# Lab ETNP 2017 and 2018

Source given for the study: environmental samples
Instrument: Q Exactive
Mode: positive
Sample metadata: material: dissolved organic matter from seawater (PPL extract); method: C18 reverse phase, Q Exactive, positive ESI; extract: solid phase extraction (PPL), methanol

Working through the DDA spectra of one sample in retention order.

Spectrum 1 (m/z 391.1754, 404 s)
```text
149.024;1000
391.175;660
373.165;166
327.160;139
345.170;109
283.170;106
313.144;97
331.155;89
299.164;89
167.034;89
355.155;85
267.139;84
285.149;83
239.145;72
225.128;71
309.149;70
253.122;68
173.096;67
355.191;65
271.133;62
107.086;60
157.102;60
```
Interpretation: Composition C21H27O7+; not identified further.
Annotated peaks: 391.175 precursor; 373.165 C21H25O6+; 355.155 C21H23O5+; 345.170 C20H25O5+; 331.155 C19H23O5+; 327.160 C20H23O4+; 313.144 C19H21O4+; 309.149 C20H21O3+; 299.164 C19H23O3+; 285.149 C18H21O3+; 283.170 C19H23O2+; 271.133 C17H19O3+; 267.139 C18H19O2+; 253.122 C17H17O2+; 225.128 C16H17O+; 173.096 C12H13O+; 167.034 C8H7O4+; 157.102 C12H13+; 149.024 C8H5O3+; 107.086 C8H11+

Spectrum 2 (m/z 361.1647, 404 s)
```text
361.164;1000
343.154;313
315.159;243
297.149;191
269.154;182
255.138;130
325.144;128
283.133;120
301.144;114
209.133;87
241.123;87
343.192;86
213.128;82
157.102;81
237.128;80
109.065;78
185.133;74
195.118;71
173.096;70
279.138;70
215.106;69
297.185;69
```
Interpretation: Composition C20H25O6+; not identified further.
Annotated peaks: 361.164 precursor; 343.154 C20H23O5+; 325.144 C20H21O4+; 315.159 C19H23O4+; 301.144 C18H21O4+; 297.149 C19H21O3+; 283.133 C18H19O3+; 279.138 C19H19O2+; 269.154 C18H21O2+; 255.138 C17H19O2+; 241.123 C16H17O2+; 237.128 C17H17O+; 215.106 C14H15O2+; 213.128 C15H17O+; 209.133 C16H17+; 195.118 C15H15+; 185.133 C14H17+; 173.096 C12H13O+; 157.102 C12H13+; 109.065 C7H9O+

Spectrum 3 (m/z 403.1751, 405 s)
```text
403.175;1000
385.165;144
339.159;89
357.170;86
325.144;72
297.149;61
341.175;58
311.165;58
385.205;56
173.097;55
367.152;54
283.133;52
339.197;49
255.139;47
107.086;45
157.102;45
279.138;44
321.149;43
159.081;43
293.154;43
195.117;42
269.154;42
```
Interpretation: Best ion formula, uncertain: C22H27O7+.
Annotated peaks: 403.175 precursor; 385.165 C22H25O6+; 357.170 C21H25O5+; 341.175 C21H25O4+; 339.159 C21H23O4+; 325.144 C20H21O4+; 321.149 C21H21O3+; 311.165 C20H23O3+; 297.149 C19H21O3+; 293.154 C20H21O2+; 283.133 C18H19O3+; 279.138 C19H19O2+; 269.154 C18H21O2+; 255.139 C17H19O2+; 195.117 C15H15+; 173.097 C12H13O+; 159.081 C11H11O+; 157.102 C12H13+; 107.086 C8H11+

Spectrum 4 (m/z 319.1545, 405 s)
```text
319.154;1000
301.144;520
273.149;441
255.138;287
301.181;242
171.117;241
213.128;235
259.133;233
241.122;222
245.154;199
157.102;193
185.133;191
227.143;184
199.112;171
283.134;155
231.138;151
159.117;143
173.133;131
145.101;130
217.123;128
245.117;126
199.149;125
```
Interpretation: Composition C18H23O5+; not identified further.
Annotated peaks: 319.154 precursor; 301.144 C18H21O4+; 283.134 C18H19O3+; 273.149 C17H21O3+; 259.133 C16H19O3+; 255.138 C17H19O2+; 245.154 C16H21O2+; 245.117 C15H17O3+; 241.122 C16H17O2+; 231.138 C15H19O2+; 227.143 C16H19O+; 217.123 C14H17O2+; 213.128 C15H17O+; 199.149 C15H19+; 199.112 C14H15O+; 185.133 C14H17+; 173.133 C13H17+; 171.117 C13H15+; 159.117 C12H15+; 157.102 C12H13+; 145.101 C11H13+

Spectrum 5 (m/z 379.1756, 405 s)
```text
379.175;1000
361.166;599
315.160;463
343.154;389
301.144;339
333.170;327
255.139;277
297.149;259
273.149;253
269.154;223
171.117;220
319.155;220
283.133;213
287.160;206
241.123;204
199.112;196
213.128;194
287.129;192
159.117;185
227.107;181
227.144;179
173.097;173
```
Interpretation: Likely formula C20H26O7 ([M+H]+, ion C20H27O7+).
Annotated peaks: 379.175 precursor; 361.166 C20H25O6+; 343.154 C20H23O5+; 333.170 C19H25O5+; 319.155 C18H23O5+; 315.160 C19H23O4+; 301.144 C18H21O4+; 297.149 C19H21O3+; 287.129 C17H19O4+; 283.133 C18H19O3+; 273.149 C17H21O3+; 269.154 C18H21O2+; 255.139 C17H19O2+; 241.123 C16H17O2+; 227.144 C16H19O+; 227.107 C15H15O2+; 213.128 C15H17O+; 199.112 C14H15O+; 173.097 C12H13O+; 171.117 C13H15+; 159.117 C12H15+

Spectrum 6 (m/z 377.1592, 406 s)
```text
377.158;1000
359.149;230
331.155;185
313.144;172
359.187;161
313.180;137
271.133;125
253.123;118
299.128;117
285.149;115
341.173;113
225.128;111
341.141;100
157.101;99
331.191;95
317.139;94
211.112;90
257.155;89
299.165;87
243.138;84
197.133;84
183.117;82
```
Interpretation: Composition C20H25O7+; not identified further.
Annotated peaks: 377.158 precursor; 359.149 C20H23O6+; 331.155 C19H23O5+; 317.139 C18H21O5+; 313.144 C19H21O4+; 299.165 C19H23O3+; 299.128 C18H19O4+; 285.149 C18H21O3+; 271.133 C17H19O3+; 257.155 C17H21O2+; 253.123 C17H17O2+; 243.138 C16H19O2+; 225.128 C16H17O+; 211.112 C15H15O+; 197.133 C15H17+; 183.117 C14H15+; 157.101 C12H13+

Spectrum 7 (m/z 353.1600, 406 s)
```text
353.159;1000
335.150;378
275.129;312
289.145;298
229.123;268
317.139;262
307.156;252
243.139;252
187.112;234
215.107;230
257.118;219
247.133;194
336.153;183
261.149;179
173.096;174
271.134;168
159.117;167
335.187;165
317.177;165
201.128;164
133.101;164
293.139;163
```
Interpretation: Likely formula C18H24O7 ([M+H]+, ion C18H25O7+).
Annotated peaks: 353.159 precursor; 335.150 C18H23O6+; 317.139 C18H21O5+; 293.139 C16H21O5+; 289.145 C17H21O4+; 275.129 C16H19O4+; 271.134 C17H19O3+; 261.149 C16H21O3+; 257.118 C16H17O3+; 247.133 C15H19O3+; 243.139 C16H19O2+; 229.123 C15H17O2+; 215.107 C14H15O2+; 201.128 C14H17O+; 187.112 C13H15O+; 173.096 C12H13O+; 159.117 C12H15+; 133.101 C10H13+

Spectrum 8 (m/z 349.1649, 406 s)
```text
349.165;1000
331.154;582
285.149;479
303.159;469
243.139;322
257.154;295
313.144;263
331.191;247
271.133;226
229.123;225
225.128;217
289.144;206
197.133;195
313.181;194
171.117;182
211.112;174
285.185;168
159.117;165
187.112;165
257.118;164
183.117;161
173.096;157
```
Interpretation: Composition C19H25O6+; not identified further.
Annotated peaks: 349.165 precursor; 331.154 C19H23O5+; 313.144 C19H21O4+; 303.159 C18H23O4+; 289.144 C17H21O4+; 285.149 C18H21O3+; 271.133 C17H19O3+; 257.154 C17H21O2+; 257.118 C16H17O3+; 243.139 C16H19O2+; 229.123 C15H17O2+; 225.128 C16H17O+; 211.112 C15H15O+; 197.133 C15H17+; 187.112 C13H15O+; 183.117 C14H15+; 173.096 C12H13O+; 171.117 C13H15+; 159.117 C12H15+

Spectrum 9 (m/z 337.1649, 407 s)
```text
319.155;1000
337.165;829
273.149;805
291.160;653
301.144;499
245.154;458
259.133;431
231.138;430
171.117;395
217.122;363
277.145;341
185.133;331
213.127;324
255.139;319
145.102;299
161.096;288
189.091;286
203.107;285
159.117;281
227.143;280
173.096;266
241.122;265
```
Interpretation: Likely formula C18H24O6 ([M+H]+, ion C18H25O6+).
Annotated peaks: 337.165 precursor; 319.155 C18H23O5+; 301.144 C18H21O4+; 291.160 C17H23O4+; 277.145 C16H21O4+; 273.149 C17H21O3+; 259.133 C16H19O3+; 255.139 C17H19O2+; 245.154 C16H21O2+; 241.122 C16H17O2+; 231.138 C15H19O2+; 227.143 C16H19O+; 217.122 C14H17O2+; 213.127 C15H17O+; 203.107 C13H15O2+; 189.091 C12H13O2+; 185.133 C14H17+; 173.096 C12H13O+; 171.117 C13H15+; 161.096 C11H13O+; 159.117 C12H15+; 145.102 C11H13+

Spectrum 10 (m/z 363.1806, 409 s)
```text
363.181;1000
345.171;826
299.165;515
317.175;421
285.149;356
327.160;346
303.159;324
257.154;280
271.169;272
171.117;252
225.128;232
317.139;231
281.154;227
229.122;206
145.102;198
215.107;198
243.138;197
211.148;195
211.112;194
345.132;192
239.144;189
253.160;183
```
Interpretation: Composition C20H27O6+; not identified further.
Annotated peaks: 363.181 precursor; 345.171 C20H25O5+; 327.160 C20H23O4+; 317.175 C19H25O4+; 317.139 C18H21O5+; 303.159 C18H23O4+; 299.165 C19H23O3+; 285.149 C18H21O3+; 281.154 C19H21O2+; 271.169 C18H23O2+; 257.154 C17H21O2+; 253.160 C18H21O+; 243.138 C16H19O2+; 239.144 C17H19O+; 229.122 C15H17O2+; 225.128 C16H17O+; 215.107 C14H15O2+; 211.148 C16H19+; 211.112 C15H15O+; 171.117 C13H15+; 145.102 C11H13+

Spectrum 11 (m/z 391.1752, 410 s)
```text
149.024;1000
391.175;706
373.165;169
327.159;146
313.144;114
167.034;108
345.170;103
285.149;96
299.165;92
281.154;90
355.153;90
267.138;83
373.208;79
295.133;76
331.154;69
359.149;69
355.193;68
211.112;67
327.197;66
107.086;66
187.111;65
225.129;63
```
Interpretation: Composition C21H27O7+; not identified further.
Annotated peaks: 391.175 precursor; 373.165 C21H25O6+; 359.149 C20H23O6+; 345.170 C20H25O5+; 331.154 C19H23O5+; 327.159 C20H23O4+; 313.144 C19H21O4+; 299.165 C19H23O3+; 295.133 C19H19O3+; 285.149 C18H21O3+; 281.154 C19H21O2+; 267.138 C18H19O2+; 211.112 C15H15O+; 187.111 C13H15O+; 167.034 C8H7O4+; 149.024 C8H5O3+; 107.086 C8H11+

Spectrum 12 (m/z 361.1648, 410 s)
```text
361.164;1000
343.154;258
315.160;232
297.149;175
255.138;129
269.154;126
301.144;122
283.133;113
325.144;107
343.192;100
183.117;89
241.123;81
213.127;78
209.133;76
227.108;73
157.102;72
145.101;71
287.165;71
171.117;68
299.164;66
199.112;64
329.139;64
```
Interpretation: Composition C20H25O6+; not identified further.
Annotated peaks: 361.164 precursor; 343.154 C20H23O5+; 329.139 C19H21O5+; 325.144 C20H21O4+; 315.160 C19H23O4+; 301.144 C18H21O4+; 299.164 C19H23O3+; 297.149 C19H21O3+; 287.165 C18H23O3+; 283.133 C18H19O3+; 269.154 C18H21O2+; 255.138 C17H19O2+; 241.123 C16H17O2+; 227.108 C15H15O2+; 213.127 C15H17O+; 209.133 C16H17+; 199.112 C14H15O+; 183.117 C14H15+; 171.117 C13H15+; 157.102 C12H13+; 145.101 C11H13+

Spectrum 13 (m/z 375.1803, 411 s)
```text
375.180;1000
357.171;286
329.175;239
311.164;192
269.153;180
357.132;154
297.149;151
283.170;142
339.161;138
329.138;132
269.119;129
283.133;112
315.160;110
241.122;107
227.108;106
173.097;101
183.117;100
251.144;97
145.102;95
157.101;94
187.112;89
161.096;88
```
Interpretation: Composition C21H27O6+; not identified further.
Annotated peaks: 375.180 precursor; 357.171 C21H25O5+; 339.161 C21H23O4+; 329.175 C20H25O4+; 329.138 C19H21O5+; 315.160 C19H23O4+; 311.164 C20H23O3+; 297.149 C19H21O3+; 283.170 C19H23O2+; 283.133 C18H19O3+; 269.153 C18H21O2+; 251.144 C18H19O+; 241.122 C16H17O2+; 227.108 C15H15O2+; 187.112 C13H15O+; 183.117 C14H15+; 173.097 C12H13O+; 161.096 C11H13O+; 157.101 C12H13+; 145.102 C11H13+

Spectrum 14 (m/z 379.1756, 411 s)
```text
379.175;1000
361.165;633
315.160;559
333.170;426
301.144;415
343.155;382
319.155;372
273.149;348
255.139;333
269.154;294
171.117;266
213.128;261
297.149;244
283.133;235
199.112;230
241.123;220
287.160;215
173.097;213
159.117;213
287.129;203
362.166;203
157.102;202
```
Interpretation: Likely formula C20H26O7 ([M+H]+, ion C20H27O7+).
Annotated peaks: 379.175 precursor; 361.165 C20H25O6+; 343.155 C20H23O5+; 333.170 C19H25O5+; 319.155 C18H23O5+; 315.160 C19H23O4+; 301.144 C18H21O4+; 297.149 C19H21O3+; 287.129 C17H19O4+; 283.133 C18H19O3+; 273.149 C17H21O3+; 269.154 C18H21O2+; 255.139 C17H19O2+; 241.123 C16H17O2+; 213.128 C15H17O+; 199.112 C14H15O+; 173.097 C12H13O+; 171.117 C13H15+; 159.117 C12H15+; 157.102 C12H13+

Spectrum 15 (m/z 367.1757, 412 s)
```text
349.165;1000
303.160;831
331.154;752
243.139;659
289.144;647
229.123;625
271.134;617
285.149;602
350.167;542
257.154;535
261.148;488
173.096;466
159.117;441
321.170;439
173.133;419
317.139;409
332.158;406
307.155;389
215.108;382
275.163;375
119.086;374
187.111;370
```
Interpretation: Not annotated.

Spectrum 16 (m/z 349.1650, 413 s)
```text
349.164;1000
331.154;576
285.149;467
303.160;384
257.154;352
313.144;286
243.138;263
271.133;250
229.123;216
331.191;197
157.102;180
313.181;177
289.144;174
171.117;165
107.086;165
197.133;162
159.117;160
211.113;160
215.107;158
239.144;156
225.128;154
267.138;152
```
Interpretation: Composition C19H25O6+; not identified further.
Annotated peaks: 349.164 precursor; 331.154 C19H23O5+; 313.144 C19H21O4+; 303.160 C18H23O4+; 289.144 C17H21O4+; 285.149 C18H21O3+; 271.133 C17H19O3+; 267.138 C18H19O2+; 257.154 C17H21O2+; 243.138 C16H19O2+; 239.144 C17H19O+; 229.123 C15H17O2+; 225.128 C16H17O+; 215.107 C14H15O2+; 211.113 C15H15O+; 197.133 C15H17+; 171.117 C13H15+; 159.117 C12H15+; 157.102 C12H13+; 107.086 C8H11+

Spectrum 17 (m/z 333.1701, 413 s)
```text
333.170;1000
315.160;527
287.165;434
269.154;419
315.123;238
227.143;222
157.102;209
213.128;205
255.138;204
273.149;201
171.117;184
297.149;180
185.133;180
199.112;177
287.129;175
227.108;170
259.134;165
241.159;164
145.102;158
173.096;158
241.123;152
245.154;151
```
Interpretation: Composition C19H25O5+; not identified further.
Annotated peaks: 333.170 precursor; 315.160 C19H23O4+; 297.149 C19H21O3+; 287.165 C18H23O3+; 287.129 C17H19O4+; 273.149 C17H21O3+; 269.154 C18H21O2+; 259.134 C16H19O3+; 255.138 C17H19O2+; 245.154 C16H21O2+; 241.159 C17H21O+; 241.123 C16H17O2+; 227.143 C16H19O+; 227.108 C15H15O2+; 213.128 C15H17O+; 199.112 C14H15O+; 185.133 C14H17+; 173.096 C12H13O+; 171.117 C13H15+; 157.102 C12H13+; 145.102 C11H13+

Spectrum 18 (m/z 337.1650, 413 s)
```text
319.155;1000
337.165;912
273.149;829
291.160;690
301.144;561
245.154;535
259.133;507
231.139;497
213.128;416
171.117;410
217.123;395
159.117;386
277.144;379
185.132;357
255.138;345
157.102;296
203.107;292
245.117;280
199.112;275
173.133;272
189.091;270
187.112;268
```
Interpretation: Likely formula C18H24O6 ([M+H]+, ion C18H25O6+).
Annotated peaks: 337.165 precursor; 319.155 C18H23O5+; 301.144 C18H21O4+; 291.160 C17H23O4+; 277.144 C16H21O4+; 273.149 C17H21O3+; 259.133 C16H19O3+; 255.138 C17H19O2+; 245.154 C16H21O2+; 245.117 C15H17O3+; 231.139 C15H19O2+; 217.123 C14H17O2+; 213.128 C15H17O+; 203.107 C13H15O2+; 199.112 C14H15O+; 189.091 C12H13O2+; 187.112 C13H15O+; 185.132 C14H17+; 173.133 C13H17+; 171.117 C13H15+; 159.117 C12H15+; 157.102 C12H13+

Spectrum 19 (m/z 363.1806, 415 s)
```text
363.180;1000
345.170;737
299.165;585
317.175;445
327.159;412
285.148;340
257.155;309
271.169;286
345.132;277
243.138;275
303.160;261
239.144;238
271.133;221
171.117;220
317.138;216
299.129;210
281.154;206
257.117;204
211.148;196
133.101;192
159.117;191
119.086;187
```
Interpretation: Composition C20H27O6+; not identified further.
Annotated peaks: 363.180 precursor; 345.170 C20H25O5+; 327.159 C20H23O4+; 317.175 C19H25O4+; 317.138 C18H21O5+; 303.160 C18H23O4+; 299.165 C19H23O3+; 299.129 C18H19O4+; 285.148 C18H21O3+; 281.154 C19H21O2+; 271.169 C18H23O2+; 271.133 C17H19O3+; 257.155 C17H21O2+; 257.117 C16H17O3+; 243.138 C16H19O2+; 239.144 C17H19O+; 211.148 C16H19+; 171.117 C13H15+; 159.117 C12H15+; 133.101 C10H13+; 119.086 C9H11+

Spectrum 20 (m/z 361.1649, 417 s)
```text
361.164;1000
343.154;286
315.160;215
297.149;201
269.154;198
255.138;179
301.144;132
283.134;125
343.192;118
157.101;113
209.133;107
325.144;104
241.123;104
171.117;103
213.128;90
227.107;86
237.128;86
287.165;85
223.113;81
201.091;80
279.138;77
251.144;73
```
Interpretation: Composition C20H25O6+; not identified further.
Annotated peaks: 361.164 precursor; 343.154 C20H23O5+; 325.144 C20H21O4+; 315.160 C19H23O4+; 301.144 C18H21O4+; 297.149 C19H21O3+; 287.165 C18H23O3+; 283.134 C18H19O3+; 279.138 C19H19O2+; 269.154 C18H21O2+; 255.138 C17H19O2+; 251.144 C18H19O+; 241.123 C16H17O2+; 237.128 C17H17O+; 227.107 C15H15O2+; 223.113 C16H15O+; 213.128 C15H17O+; 209.133 C16H17+; 201.091 C13H13O2+; 171.117 C13H15+; 157.101 C12H13+

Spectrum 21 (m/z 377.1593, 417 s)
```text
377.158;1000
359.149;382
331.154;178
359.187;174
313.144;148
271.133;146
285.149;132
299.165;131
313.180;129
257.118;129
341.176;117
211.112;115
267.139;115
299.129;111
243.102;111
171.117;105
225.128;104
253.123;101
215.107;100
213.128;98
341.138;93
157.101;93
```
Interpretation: Composition C20H25O7+; not identified further.
Annotated peaks: 377.158 precursor; 359.149 C20H23O6+; 341.138 C20H21O5+; 331.154 C19H23O5+; 313.144 C19H21O4+; 299.165 C19H23O3+; 299.129 C18H19O4+; 285.149 C18H21O3+; 271.133 C17H19O3+; 267.139 C18H19O2+; 257.118 C16H17O3+; 253.123 C17H17O2+; 243.102 C15H15O3+; 225.128 C16H17O+; 215.107 C14H15O2+; 213.128 C15H17O+; 211.112 C15H15O+; 171.117 C13H15+; 157.101 C12H13+

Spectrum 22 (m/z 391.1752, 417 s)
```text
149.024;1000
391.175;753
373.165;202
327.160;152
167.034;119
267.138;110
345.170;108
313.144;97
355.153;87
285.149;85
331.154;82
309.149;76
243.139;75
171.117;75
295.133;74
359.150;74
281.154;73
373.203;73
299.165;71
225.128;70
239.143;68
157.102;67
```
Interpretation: Composition C21H27O7+; not identified further.
Annotated peaks: 391.175 precursor; 373.165 C21H25O6+; 359.150 C20H23O6+; 345.170 C20H25O5+; 331.154 C19H23O5+; 327.160 C20H23O4+; 313.144 C19H21O4+; 309.149 C20H21O3+; 299.165 C19H23O3+; 295.133 C19H19O3+; 285.149 C18H21O3+; 281.154 C19H21O2+; 267.138 C18H19O2+; 243.139 C16H19O2+; 239.143 C17H19O+; 225.128 C16H17O+; 171.117 C13H15+; 167.034 C8H7O4+; 157.102 C12H13+; 149.024 C8H5O3+

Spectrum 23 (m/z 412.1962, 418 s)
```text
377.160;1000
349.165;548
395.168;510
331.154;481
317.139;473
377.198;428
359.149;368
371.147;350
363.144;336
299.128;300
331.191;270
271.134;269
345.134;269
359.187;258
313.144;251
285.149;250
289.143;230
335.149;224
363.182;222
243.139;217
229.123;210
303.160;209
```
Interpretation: Likely formula C20H26O8 ([M+NH4]+, ion C20H30NO8+).
Annotated peaks: 377.160 C20H25O7+; 363.144 C19H23O7+; 359.149 C20H23O6+; 349.165 C19H25O6+; 345.134 C19H21O6+; 335.149 C18H23O6+; 331.154 C19H23O5+; 317.139 C18H21O5+; 313.144 C19H21O4+; 303.160 C18H23O4+; 299.128 C18H19O4+; 289.143 C17H21O4+; 285.149 C18H21O3+; 271.134 C17H19O3+; 243.139 C16H19O2+; 229.123 C15H17O2+

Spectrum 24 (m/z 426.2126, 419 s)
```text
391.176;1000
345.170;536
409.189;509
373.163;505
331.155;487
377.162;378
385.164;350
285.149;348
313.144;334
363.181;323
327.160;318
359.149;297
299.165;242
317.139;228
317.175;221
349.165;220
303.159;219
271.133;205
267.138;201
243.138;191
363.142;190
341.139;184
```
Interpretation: Likely formula C21H28O8 ([M+NH4]+, ion C21H32NO8+).
Annotated peaks: 391.176 C21H27O7+; 363.181 C20H27O6+; 359.149 C20H23O6+; 349.165 C19H25O6+; 345.170 C20H25O5+; 341.139 C20H21O5+; 331.155 C19H23O5+; 327.160 C20H23O4+; 317.175 C19H25O4+; 317.139 C18H21O5+; 313.144 C19H21O4+; 303.159 C18H23O4+; 299.165 C19H23O3+; 285.149 C18H21O3+; 267.138 C18H19O2+; 243.138 C16H19O2+

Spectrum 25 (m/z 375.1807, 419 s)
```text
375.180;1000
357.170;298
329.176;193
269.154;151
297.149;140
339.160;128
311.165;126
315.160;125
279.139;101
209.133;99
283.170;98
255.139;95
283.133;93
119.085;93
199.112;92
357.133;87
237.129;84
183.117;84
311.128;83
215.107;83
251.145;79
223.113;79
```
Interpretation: Composition C21H27O6+; not identified further.
Annotated peaks: 375.180 precursor; 357.170 C21H25O5+; 339.160 C21H23O4+; 329.176 C20H25O4+; 315.160 C19H23O4+; 311.165 C20H23O3+; 311.128 C19H19O4+; 297.149 C19H21O3+; 283.170 C19H23O2+; 283.133 C18H19O3+; 279.139 C19H19O2+; 269.154 C18H21O2+; 255.139 C17H19O2+; 237.129 C17H17O+; 223.113 C16H15O+; 215.107 C14H15O2+; 209.133 C16H17+; 199.112 C14H15O+; 183.117 C14H15+; 119.085 C9H11+
